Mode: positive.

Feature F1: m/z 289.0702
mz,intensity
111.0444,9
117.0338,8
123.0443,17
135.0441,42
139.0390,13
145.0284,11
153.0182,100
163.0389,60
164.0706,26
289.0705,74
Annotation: C15H13O6+; most likely C15H12O6 as [M+H]+. No structure assigned. Collision energy 27.5.
Assigned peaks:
  m/z 111.0444 C6H7O2+
  m/z 117.0338 C8H5O+
  m/z 123.0443 C7H7O2+
  m/z 135.0441 C8H7O2+
  m/z 139.0390 C7H7O3+
  m/z 145.0284 C9H5O2+
  m/z 153.0182 C7H5O4+
  m/z 163.0389 C9H7O3+
  m/z 289.0705 precursor
Possible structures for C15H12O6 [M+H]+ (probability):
  14% 2',3,4,4',6'-pentahydroxychalcone, O=C(C=Cc1ccc(O)c(O)c1)c1c(O)cc(O)cc1O
  14% Eriodictyol, O=C1CC(c2ccc(O)c(O)c2)Oc2cc(O)cc(O)c21
  8% O=C1c2cc(O)cc(O)c2OCC1c1ccc(O)c(O)c1
  64% something else

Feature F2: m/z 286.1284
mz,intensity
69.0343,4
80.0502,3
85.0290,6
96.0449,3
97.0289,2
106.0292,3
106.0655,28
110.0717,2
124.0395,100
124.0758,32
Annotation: C13H20NO6+; most likely C13H19NO6 as [M+H]+. No structure assigned. Collision energy 27.5.
Assigned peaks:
  m/z 85.0290 C4H5O2+
  m/z 106.0655 C7H8N+
  m/z 124.0395 C6H6NO2+
  m/z 124.0758 C7H10NO+
Possible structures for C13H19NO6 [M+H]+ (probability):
  19% OCC1OC(OCCc2ccccn2)C(O)C(O)C1O (in silico)
  81% something else

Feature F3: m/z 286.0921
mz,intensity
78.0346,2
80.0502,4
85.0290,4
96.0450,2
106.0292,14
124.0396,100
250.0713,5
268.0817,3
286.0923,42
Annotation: Composition C12H16NO7+; not identified further. Class: Pyridines and derivatives. Collision energy 27.5.
Assigned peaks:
  m/z 106.0292 C6H4NO+
  m/z 124.0396 C6H6NO2+
  m/z 250.0713 C12H12NO5+ loss of 2 H2O
  m/z 286.0923 precursor
Possible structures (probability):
  25% Buchananine, O=C(OCC1OC(O)C(O)C(O)C1O)c1cccnc1 as [M+H]+
  6% O=CC(O)C(O)C(O)C(O)COC(=O)c1ccncc1 as [M+H]+
  5% O=CC(O)C(O)C(O)C(O)COC(=O)c1cccnc1 as [M+H]+
  3% N-Glucosylnicotinate, O=C(O)c1ccc[n+](C2OC(CO)C(O)C(O)C2O)c1 as [M]+
  61% something else

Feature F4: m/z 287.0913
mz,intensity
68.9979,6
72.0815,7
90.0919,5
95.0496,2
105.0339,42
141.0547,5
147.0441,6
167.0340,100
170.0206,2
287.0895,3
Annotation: C16H15O5+; most likely C16H14O5 as [M+H]+. No structure assigned. Collision energy 27.5.
Assigned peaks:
  m/z 68.9979 C3HO2+
  m/z 105.0339 C7H5O+
  m/z 141.0547 C7H9O3+
  m/z 147.0441 C9H7O2+
  m/z 167.0340 C8H7O4+
  m/z 287.0895 precursor
Possible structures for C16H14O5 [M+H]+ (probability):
  19% 2',4',beta-Trihydroxy-6'-methoxychalcone, COc1cc(O)cc(O)c1C(=O)CC(=O)c1ccccc1
  81% something else

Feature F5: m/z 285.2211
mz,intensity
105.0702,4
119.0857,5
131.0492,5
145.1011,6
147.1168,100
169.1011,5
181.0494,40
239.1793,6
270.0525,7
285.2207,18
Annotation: Composition C20H29O+; not identified further. Collision energy 27.5.
Assigned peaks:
  m/z 105.0702 C8H9+
  m/z 119.0857 C9H11+
  m/z 131.0492 C9H7O+
  m/z 145.1011 C11H13+
  m/z 147.1168 C11H15+
  m/z 169.1011 C13H13+
  m/z 239.1793 C18H23+ loss of C2H6O
  m/z 285.2207 precursor

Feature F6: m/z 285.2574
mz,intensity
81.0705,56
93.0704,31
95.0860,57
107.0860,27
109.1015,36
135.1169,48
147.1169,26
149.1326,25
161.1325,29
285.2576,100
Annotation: Composition C21H33+; not identified further. Collision energy 27.5.
Assigned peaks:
  m/z 81.0705 C6H9+
  m/z 93.0704 C7H9+
  m/z 95.0860 C7H11+
  m/z 107.0860 C8H11+
  m/z 109.1015 C8H13+
  m/z 135.1169 C10H15+
  m/z 147.1169 C11H15+
  m/z 149.1326 C11H17+
  m/z 161.1325 C12H17+
  m/z 285.2576 precursor

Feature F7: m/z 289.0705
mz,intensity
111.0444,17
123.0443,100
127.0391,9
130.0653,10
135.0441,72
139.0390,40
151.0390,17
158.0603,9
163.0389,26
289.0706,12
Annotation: C15H13O6+; most likely C15H12O6 as [M+H]+. No structure assigned. Collision energy 27.5.
Assigned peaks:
  m/z 111.0444 C6H7O2+
  m/z 123.0443 C7H7O2+
  m/z 127.0391 C6H7O3+
  m/z 135.0441 C8H7O2+
  m/z 139.0390 C7H7O3+
  m/z 151.0390 C8H7O3+
  m/z 163.0389 C9H7O3+
  m/z 289.0706 precursor
Possible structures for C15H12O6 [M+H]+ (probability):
  9% O=C1Cc2c(O)cc(O)cc2OC1c1ccc(O)c(O)c1
  5% 4-(5,7-dihydroxy-2H-chromen-3-yl)benzene-1,2,3-triol, Oc1cc(O)c2c(c1)OCC(c1ccc(O)c(O)c1O)=C2
  3% 2-(2,6-dihydroxyphenyl)-5,7-dihydroxy-4H-chromen-3-one, O=C1Cc2c(O)cc(O)cc2OC1c1c(O)cccc1O
  83% something else

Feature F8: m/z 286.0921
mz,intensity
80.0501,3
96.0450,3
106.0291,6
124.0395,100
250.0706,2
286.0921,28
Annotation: C12H16NO7+; most likely C12H15NO7 as [M+H]+. No structure assigned. Class: Pyridines and derivatives. Collision energy 27.5.
Assigned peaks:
  m/z 106.0291 C6H4NO+
  m/z 124.0395 C6H6NO2+
  m/z 286.0921 precursor
Possible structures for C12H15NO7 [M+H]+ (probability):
  26% O=CC(O)C(O)C(O)C(O)COC(=O)c1ccncc1
  6% Buchananine, O=C(OCC1OC(O)C(O)C(O)C1O)c1cccnc1
  68% something else

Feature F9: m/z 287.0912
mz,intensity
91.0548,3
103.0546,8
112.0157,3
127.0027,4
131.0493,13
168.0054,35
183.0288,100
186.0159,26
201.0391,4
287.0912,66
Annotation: Putatively Dihydrooroxylin A (C16H14O5, [M+H]+): COc1c(O)cc2c(c1O)C(=O)CC(c1ccccc1)O2. (Phenylpropanoids and polyketides > Flavonoids). Collision energy 27.5.
Assigned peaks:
  m/z 91.0548 C7H7+ benzyl/tropylium
  m/z 103.0546 C8H7+
  m/z 127.0027 C5H3O4+
  m/z 131.0493 C9H7O+
  m/z 168.0054 C7H4O5+•
  m/z 183.0288 C8H7O5+
  m/z 287.0912 precursor

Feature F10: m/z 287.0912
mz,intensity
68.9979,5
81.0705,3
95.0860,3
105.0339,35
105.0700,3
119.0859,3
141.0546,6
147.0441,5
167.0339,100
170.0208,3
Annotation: C16H15O5+; most likely C16H14O5 as [M+H]+. No structure assigned. Collision energy 27.5.
Assigned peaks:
  m/z 68.9979 C3HO2+
  m/z 105.0339 C7H5O+
  m/z 141.0546 C7H9O3+
  m/z 147.0441 C9H7O2+
  m/z 167.0339 C8H7O4+
Possible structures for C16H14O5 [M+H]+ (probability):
  19% 2',4',beta-Trihydroxy-6'-methoxychalcone, COc1cc(O)cc(O)c1C(=O)CC(=O)c1ccccc1
  81% something else

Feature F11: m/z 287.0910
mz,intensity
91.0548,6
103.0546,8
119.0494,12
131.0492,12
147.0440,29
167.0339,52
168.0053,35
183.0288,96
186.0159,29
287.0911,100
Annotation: Formula C16H14O5, ion [M+H]+. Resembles Dihydrooroxylin A (COc1c(O)cc2c(c1O)C(=O)CC(c1ccccc1)O2) but not peak for peak; possibly an isomer. Belongs to Phenylpropanoids and polyketides / Flavonoids. Collision energy 27.5.
Assigned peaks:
  m/z 91.0548 C7H7+
  m/z 103.0546 C8H7+
  m/z 131.0492 C9H7O+
  m/z 168.0053 C7H4O5+•
  m/z 183.0288 C8H7O5+
  m/z 287.0911 precursor

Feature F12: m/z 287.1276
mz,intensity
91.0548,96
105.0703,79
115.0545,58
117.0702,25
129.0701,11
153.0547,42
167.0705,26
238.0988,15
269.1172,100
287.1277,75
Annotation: Composition C17H19O4+; not identified further. Class: Linear 1,3-diarylpropanoids. Collision energy 27.5.
Assigned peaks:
  m/z 91.0548 C7H7+
  m/z 105.0703 C8H9+
  m/z 115.0545 C9H7+
  m/z 117.0702 C9H9+
  m/z 129.0701 C10H9+
  m/z 153.0547 C8H9O3+
  m/z 167.0705 C9H11O3+
  m/z 238.0988 C16H14O2+•
  m/z 269.1172 C17H17O3+ loss of H2O
  m/z 287.1277 precursor

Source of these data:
Organism listed for the study: Carya illinoinensis
Instrument: Q Exactive
Project: Reference metabolome of Carya illinoinensis, several tissues, redundant spectra removed
